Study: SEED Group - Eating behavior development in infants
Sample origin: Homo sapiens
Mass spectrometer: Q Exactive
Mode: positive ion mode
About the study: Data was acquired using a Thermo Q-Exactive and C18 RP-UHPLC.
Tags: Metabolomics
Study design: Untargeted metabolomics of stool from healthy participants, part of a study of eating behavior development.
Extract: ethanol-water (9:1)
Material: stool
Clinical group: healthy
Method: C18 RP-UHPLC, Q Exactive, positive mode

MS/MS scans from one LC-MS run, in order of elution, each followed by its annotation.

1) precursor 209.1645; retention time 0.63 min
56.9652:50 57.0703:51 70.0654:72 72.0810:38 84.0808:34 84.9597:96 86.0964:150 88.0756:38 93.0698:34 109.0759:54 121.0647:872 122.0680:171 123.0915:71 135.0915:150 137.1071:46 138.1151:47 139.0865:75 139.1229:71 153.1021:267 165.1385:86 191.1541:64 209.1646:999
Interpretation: Ion C12H21N2O+, likely [M+H]+ of C12H20N2O; structure open.
Peaks: 209.1646 C12H21N2O+ (precursor) | 191.1541 C12H19N2+ (H2O lost) | 165.1385 C10H17N2+ (C2H4O lost) | 153.1021 C8H13N2O+ (C4H8 lost) | 139.1229 C8H15N2+ (C4H6O lost) | 139.0865 C7H11N2O+ (C5H10 lost) | 137.1071 C8H13N2+ (C4H8O lost) | 135.0915 C8H11N2+ (C4H10O lost) | 123.0915 C7H11N2+ (C5H10O lost) | 121.0647 C8H9O+ (C4H12N2 lost) | 109.0759 C6H9N2+ (C6H12O lost) | 88.0756 C4H10NO+ (C8H11N lost) | 86.0964 C5H12N+ (C7H9NO lost) | 72.0810 C4H10N+ (C8H11NO lost) | 70.0654 C4H8N+ (C8H13NO lost) | 57.0703 C4H9+ (C8H12N2O lost)

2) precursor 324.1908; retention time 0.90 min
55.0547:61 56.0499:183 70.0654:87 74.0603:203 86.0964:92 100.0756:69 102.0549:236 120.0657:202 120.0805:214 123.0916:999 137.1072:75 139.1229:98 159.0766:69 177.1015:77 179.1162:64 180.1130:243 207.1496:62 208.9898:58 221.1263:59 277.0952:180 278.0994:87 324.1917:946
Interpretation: Ion formula probably C16H26N3O4+.
Peaks: 324.1917 C16H26N3O4+ (precursor) | 207.1496 C12H19N2O+ (C4H7NO3 lost) | 180.1130 C9H14N3O+ (C7H12O3 lost) | 177.1015 C10H13N2O+ (C6H13NO3 lost) | 159.0766 C6H11N2O3+ (C10H15NO lost) | 139.1229 C8H15N2+ (C8H11NO4 lost) | 137.1072 C8H13N2+ (C8H13NO4 lost) | 123.0916 C7H11N2+ | 120.0805 C8H10N+ | 120.0657 C4H10NO3+ | 102.0549 C4H8NO2+ | 100.0756 C5H10NO+ | 86.0964 C5H12N+ | 74.0603 C3H8NO+ | 70.0654 C4H8N+ | 56.0499 C3H6N+ | 55.0547 C4H7+

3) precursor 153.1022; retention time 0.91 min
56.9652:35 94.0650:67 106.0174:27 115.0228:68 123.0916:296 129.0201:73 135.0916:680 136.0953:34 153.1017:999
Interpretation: The ion is C8H13N2O+.
Peaks: 153.1017 C8H13N2O+ (precursor) | 135.0916 C8H11N2+ (H2O lost) | 123.0916 C7H11N2+ (CH2O lost) | 94.0650 C6H8N+ (C2H5NO lost)
